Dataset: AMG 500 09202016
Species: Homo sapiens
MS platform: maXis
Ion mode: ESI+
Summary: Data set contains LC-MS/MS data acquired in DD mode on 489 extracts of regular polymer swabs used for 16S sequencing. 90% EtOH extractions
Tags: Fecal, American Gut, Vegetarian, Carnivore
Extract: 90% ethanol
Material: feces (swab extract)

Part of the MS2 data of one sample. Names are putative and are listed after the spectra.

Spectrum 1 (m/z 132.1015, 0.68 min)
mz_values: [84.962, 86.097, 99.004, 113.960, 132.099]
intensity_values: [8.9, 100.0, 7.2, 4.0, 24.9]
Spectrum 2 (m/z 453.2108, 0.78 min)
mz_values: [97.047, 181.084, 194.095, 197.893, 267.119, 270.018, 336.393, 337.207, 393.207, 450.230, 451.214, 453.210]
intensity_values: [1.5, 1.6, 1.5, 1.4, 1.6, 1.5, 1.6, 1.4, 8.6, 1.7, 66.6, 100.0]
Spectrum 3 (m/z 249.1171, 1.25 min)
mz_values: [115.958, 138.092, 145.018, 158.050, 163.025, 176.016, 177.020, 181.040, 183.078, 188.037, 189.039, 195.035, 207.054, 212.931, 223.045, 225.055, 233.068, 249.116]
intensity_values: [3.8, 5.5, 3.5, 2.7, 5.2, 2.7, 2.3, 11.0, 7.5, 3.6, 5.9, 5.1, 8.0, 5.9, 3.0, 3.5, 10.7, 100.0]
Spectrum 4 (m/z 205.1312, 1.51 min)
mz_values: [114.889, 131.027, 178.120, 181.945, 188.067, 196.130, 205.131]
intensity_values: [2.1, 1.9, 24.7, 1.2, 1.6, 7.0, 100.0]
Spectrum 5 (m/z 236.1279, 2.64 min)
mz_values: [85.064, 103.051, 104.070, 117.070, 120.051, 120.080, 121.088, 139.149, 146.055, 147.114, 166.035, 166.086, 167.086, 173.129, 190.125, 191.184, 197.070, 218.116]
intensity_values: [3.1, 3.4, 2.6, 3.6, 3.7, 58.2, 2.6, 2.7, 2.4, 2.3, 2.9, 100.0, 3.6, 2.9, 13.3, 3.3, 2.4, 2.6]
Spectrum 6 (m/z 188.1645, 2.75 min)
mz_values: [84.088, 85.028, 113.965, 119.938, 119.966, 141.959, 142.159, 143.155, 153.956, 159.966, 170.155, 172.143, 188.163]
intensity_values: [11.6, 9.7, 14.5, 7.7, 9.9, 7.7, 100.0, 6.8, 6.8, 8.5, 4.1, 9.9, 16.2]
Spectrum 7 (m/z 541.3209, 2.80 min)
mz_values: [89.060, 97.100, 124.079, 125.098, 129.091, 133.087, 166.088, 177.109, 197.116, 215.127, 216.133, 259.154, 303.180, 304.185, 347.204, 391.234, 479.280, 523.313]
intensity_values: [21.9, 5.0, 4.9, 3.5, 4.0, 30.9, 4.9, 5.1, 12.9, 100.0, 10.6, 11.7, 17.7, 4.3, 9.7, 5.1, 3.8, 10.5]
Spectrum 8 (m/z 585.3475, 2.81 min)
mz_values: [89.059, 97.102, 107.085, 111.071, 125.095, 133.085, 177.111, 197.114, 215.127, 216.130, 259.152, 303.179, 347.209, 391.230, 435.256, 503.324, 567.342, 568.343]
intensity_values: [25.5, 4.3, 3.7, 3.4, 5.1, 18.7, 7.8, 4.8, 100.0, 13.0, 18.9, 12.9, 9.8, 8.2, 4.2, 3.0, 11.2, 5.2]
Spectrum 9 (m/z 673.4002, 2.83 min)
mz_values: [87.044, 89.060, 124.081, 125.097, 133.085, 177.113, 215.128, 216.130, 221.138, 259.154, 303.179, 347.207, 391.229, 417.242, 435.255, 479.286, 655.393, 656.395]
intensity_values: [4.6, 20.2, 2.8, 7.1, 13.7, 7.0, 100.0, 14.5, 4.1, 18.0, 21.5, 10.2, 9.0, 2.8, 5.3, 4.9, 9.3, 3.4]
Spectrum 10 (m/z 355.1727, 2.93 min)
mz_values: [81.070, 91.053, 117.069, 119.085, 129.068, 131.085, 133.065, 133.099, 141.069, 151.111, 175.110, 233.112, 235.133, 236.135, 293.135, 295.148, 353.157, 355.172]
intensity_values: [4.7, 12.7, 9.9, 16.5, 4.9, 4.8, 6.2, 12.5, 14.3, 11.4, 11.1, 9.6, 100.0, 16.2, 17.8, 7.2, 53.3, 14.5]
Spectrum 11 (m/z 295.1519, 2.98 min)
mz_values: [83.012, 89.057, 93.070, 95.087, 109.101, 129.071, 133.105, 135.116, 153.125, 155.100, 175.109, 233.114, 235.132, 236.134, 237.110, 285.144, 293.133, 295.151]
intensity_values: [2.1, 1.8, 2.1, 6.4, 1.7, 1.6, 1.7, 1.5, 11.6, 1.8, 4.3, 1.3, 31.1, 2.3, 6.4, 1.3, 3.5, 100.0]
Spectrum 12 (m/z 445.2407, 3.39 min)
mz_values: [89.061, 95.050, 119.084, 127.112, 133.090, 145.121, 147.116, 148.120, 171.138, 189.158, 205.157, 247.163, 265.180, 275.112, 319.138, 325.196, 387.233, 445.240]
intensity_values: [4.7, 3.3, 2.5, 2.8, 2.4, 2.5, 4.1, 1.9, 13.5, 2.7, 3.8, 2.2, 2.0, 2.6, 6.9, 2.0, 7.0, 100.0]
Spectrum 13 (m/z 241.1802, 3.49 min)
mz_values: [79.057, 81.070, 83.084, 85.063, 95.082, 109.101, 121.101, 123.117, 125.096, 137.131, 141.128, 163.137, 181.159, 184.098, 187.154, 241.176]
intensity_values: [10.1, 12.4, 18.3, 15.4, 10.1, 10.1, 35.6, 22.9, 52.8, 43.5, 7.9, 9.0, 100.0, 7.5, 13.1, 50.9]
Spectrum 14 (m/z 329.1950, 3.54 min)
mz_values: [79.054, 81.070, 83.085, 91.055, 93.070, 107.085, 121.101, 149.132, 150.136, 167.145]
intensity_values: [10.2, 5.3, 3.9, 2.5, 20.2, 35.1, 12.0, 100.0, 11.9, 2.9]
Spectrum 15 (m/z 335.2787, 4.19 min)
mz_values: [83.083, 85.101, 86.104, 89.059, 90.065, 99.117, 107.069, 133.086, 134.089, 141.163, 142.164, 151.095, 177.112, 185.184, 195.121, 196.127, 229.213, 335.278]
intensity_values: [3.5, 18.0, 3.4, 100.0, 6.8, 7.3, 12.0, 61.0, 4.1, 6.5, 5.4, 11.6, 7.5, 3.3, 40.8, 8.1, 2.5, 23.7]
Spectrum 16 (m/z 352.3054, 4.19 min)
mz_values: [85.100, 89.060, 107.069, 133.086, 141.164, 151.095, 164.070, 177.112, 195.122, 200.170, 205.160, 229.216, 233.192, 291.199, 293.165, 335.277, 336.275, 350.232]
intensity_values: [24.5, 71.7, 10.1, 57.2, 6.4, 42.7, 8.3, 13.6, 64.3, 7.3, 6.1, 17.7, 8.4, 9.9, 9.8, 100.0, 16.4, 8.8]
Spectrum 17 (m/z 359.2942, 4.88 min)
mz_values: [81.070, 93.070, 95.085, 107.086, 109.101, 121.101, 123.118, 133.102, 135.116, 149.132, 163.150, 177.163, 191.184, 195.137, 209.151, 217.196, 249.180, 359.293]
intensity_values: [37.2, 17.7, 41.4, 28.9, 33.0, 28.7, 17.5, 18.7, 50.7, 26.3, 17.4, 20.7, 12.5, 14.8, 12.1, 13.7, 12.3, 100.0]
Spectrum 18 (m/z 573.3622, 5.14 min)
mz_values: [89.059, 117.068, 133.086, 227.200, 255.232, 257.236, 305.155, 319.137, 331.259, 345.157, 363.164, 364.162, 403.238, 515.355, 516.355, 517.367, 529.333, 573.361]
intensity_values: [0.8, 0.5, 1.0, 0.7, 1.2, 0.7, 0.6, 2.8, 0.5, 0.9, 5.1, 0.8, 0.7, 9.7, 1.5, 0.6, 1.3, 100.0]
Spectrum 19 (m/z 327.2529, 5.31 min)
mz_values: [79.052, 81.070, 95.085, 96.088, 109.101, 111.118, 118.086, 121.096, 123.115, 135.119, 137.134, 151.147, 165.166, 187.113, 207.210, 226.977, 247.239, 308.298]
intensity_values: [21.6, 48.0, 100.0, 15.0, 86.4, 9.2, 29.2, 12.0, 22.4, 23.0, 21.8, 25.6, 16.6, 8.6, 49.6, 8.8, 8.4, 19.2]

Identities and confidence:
1 (132.1015): Ion C6H14NO2+, likely [M+H]+ of C6H13NO2; structure open. Likely class: Carboxylic acids and derivatives. Estimated probability 0.99.
Peak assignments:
- 86.097 C5H12N+ loss of CH2O2
Chance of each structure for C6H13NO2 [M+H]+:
- Leucine, CC(C)CC(N)C(=O)O: 0.49
- Isoleucine, CCC(C)C(N)C(=O)O: 0.07
- something else: 0.44
2 (453.2108): Not annotated.
3 (249.1171): Unassigned.
4 (205.1312): Composition C10H18N2NaO+; not identified further. Estimated probability 0.94.
Peak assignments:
- 178.120 C9H17NNaO+ loss of HCN
- 205.131 precursor
5 (236.1279): C13H17NO3, [M+H]+: Phe-C4:0 or an isomer (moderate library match). CCCC(=O)NC(Cc1ccccc1)C(=O)O.
Peak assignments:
- 120.080 C8H10N+
- 166.086 C9H12NO2+ loss of C4H6O
6 (188.1645): Ion C10H22NO2+, likely [M+H]+ of C10H21NO2; structure open. Likely class: Carboxylic acids and derivatives.
Peak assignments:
- 85.028 C4H5O2+
- 142.159 C9H20N+ loss of CH2O2
- 188.163 precursor
7 (541.3209): Ion C25H49O12+, likely [M+H]+ of C25H48O12; structure open. Estimated probability 0.94.
Peak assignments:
- 89.060 C4H9O2+
- 97.100 C7H13+
- 129.091 C7H13O2+
- 133.087 C6H13O3+
- 197.116 C11H17O3+
- 215.127 C11H19O4+
- 259.154 C13H23O5+
- 303.180 C15H27O6+
- 347.204 C17H31O7+
- 391.234 C19H35O8+
- 523.313 C25H47O11+ loss of H2O
Chance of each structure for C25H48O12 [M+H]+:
- O=C(O)CCCCCCCC(=O)OCCOCCOCCOCCOCCOCCOCCOCCO (in silico): 0.19
- something else: 0.81
8 (585.3475): Ion C27H53O13+, likely [M+H]+ of C27H52O13; structure open. Estimated probability 0.91.
Peak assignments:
- 89.059 C4H9O2+
- 97.102 C7H13+
- 125.095 C8H13O+
- 133.085 C6H13O3+
- 177.111 C8H17O4+
- 215.127 C11H19O4+
- 259.152 C13H23O5+
- 303.179 C15H27O6+
- 391.230 C19H35O8+
- 435.256 C21H39O9+
Chance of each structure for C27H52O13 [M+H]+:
- O=C(O)CCCCCCCC(=O)OCCOCCOCCOCCOCCOCCOCCOCCOCCO (in silico): 0.09
- O=C(CCCCCCCC(=O)OCCOCCOCCOCCOCCO)OCCOCCOCCOCCO (in silico): 0.08
- something else: 0.83
9 (673.4002): Ion C31H61O15+, likely [M+H]+ of C31H60O15; structure open.
Peak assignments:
- 87.044 C4H7O2+
- 89.060 C4H9O2+
- 125.097 C8H13O+
- 133.085 C6H13O3+
- 177.113 C8H17O4+
- 215.128 C11H19O4+
- 221.138 C10H21O5+
- 259.154 C13H23O5+
- 303.179 C15H27O6+
- 347.207 C17H31O7+
- 435.255 C21H39O9+
- 479.286 C23H43O10+
Chance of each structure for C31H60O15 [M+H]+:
- O=C(O)CCCCCCCC(=O)OCCOCCOCCOCCOCCOCCOCCOCCOCCOCCOCCO (in silico): 0.22
- something else: 0.78
10 (355.1727): Ion C18H27O7+, likely [M+H]+ of C18H26O7; structure open. Estimated probability 0.90.
Peak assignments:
- 81.070 C6H9+
- 117.069 C9H9+
- 119.085 C9H11+
- 131.085 C10H11+
- 133.065 C9H9O+
- 141.069 C11H9+
- 151.111 C10H15O+
- 235.133 C14H19O3+
- 355.172 precursor
Chance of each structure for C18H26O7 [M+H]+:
- CC(=O)OCC(OC(C)=O)C(OC(C)=O)C1CC(C)=C(C)CC1C=O: 0.19
- something else: 0.81
11 (295.1519): Ion C14H24NaO5+, likely [M+Na]+ of C14H24O5; structure open. Estimated probability 0.91.
Peak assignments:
- 83.012 C4H3O2+
- 93.070 C7H9+
- 109.101 C8H13+
- 135.116 C10H15+
- 153.125 C8H18NaO+
- 175.109 C10H16NaO+
- 233.114 C12H18NaO3+ loss of C2H6O2
- 235.132 C14H19O3+ loss of H5NaO2
- 237.110 C11H18NaO4+ loss of C3H6O
- 295.151 precursor
Chance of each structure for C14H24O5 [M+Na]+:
- CC(=O)OC1CC(C(C)(C)O)C(OC(C)=O)CC1C: 0.32
- CC(=O)OCC(C)C1OCC(OC(C)=O)C(C)C1C: 0.05
- CCC1(C(C)C)OC(OC(C)=O)C(OC(C)=O)C1C: 0.05
- [(3R,4S)-2-acetyloxy-4,5,5-triethyloxolan-3-yl] acetate, CCC1C(OC(C)=O)C(OC(C)=O)OC1(CC)CC: 0.04
- something else: 0.54
12 (445.2407): Ion C20H38NaO9+, likely [M+Na]+ of C20H38O9; structure open.
Peak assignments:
- 95.050 C6H7O+
- 127.112 C8H15O+
- 145.121 C8H17O2+
- 147.116 C11H15+
- 171.138 C10H19O2+
- 205.157 C14H21O+
- 275.112 C12H19O7+
- 319.138 C14H23O8+
- 325.196 C16H30NaO5+
- 387.233 C18H36NaO7+ loss of C2H2O2
- 445.240 precursor
Chance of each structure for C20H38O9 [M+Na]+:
- CCCCCCCC(=O)OCCOCCOCCOCCOCCOCC(=O)O: 0.52
- CCCCC(CC)C(=O)OCCOCCOCCOCCOCCOCC(=O)O: 0.07
- something else: 0.41
13 (241.1802): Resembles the [M+H]+ spectrum of FA 12:1;O (m/z 215.1642); the precursor differs by +C2H2. Formula C14H24O3, [M+H]+. The scaffold is a hypothesis.
Peak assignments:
- 81.070 C6H9+
- 83.084 C6H11+
- 109.101 C8H13+
- 121.101 C9H13+
- 123.117 C9H15+
- 125.096 C8H13O+
- 137.131 C10H17+
- 181.159 C12H21O+ loss of C2H4O2
14 (329.1950): Ion C17H29O6+, likely [M+H]+ of C17H28O6; structure open. Likely class: Carboxylic acids and derivatives.
Peak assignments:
- 79.054 C6H7+
- 81.070 C6H9+
- 93.070 C7H9+
- 107.085 C8H11+
- 121.101 C9H13+
- 149.132 C11H17+
15 (335.2787): Composition C18H39O5+; not identified further. Likely class: Organooxygen compounds. Co-elutes with 16, which gives this ion as a fragment: possibly formed in the source.
Peak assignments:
- 85.101 C6H13+
- 99.117 C7H15+
- 107.069 C4H11O3+
- 141.163 C10H21+
- 151.095 C6H15O4+
- 195.121 C8H19O5+
- 335.278 precursor
16 (352.3054): Ion C18H42NO5+, likely [M+NH4]+ of C18H38O5; structure open. Likely class: Organooxygen compounds.
Peak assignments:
- 85.100 C6H13+
- 107.069 C4H11O3+
- 141.164 C10H21+
- 195.122 C8H19O5+
- 335.277 C18H39O5+ loss of NH3
- 336.275 C17H38NO5+ loss of CH4
Chance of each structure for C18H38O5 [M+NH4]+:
- 2-[2-[2-(2-decoxyethoxy)ethoxy]ethoxy]ethanol, CCCCCCCCCCOCCOCCOCCOCCO: 0.37
- 2-[2-[2-[2-(8-methylnonoxy)ethoxy]ethoxy]ethoxy]ethanol, CC(C)CCCCCCCOCCOCCOCCOCCO: 0.05
- something else: 0.58
17 (359.2942): Composition C24H39O2+; not identified further. Likely class: Steroids and steroid derivatives. Estimated probability 1.00.
Peak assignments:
- 81.070 C6H9+
- 93.070 C7H9+
- 95.085 C7H11+
- 107.086 C8H11+
- 109.101 C8H13+
- 121.101 C9H13+
- 135.116 C10H15+
- 149.132 C11H17+
- 177.163 C13H21+
- 195.137 C12H19O2+
- 359.293 precursor
18 (573.3622): Ion C28H54NaO10+, likely [M+Na]+ of C28H54O10; structure open. Estimated probability 0.92.
Peak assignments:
- 89.059 C4H9O2+
- 133.086 C6H13O3+
- 227.200 C14H27O2+
- 255.232 C16H31O2+
- 305.155 C12H26NaO7+
- 331.259 C20H36NaO2+
- 517.367 C26H54NaO8+ loss of C2O2
- 573.361 precursor
Chance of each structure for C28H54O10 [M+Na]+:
- CCCCCCCCCCCCCC(=O)OCCOCCOCCOCCOCCOCCOCC(=O)O (in silico): 0.22
- something else: 0.78
19 (327.2529): Composition C19H35O4+; not identified further.
Peak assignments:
- 81.070 C6H9+
- 95.085 C7H11+
- 109.101 C8H13+
- 151.147 C11H19+
- 207.210 C15H27+
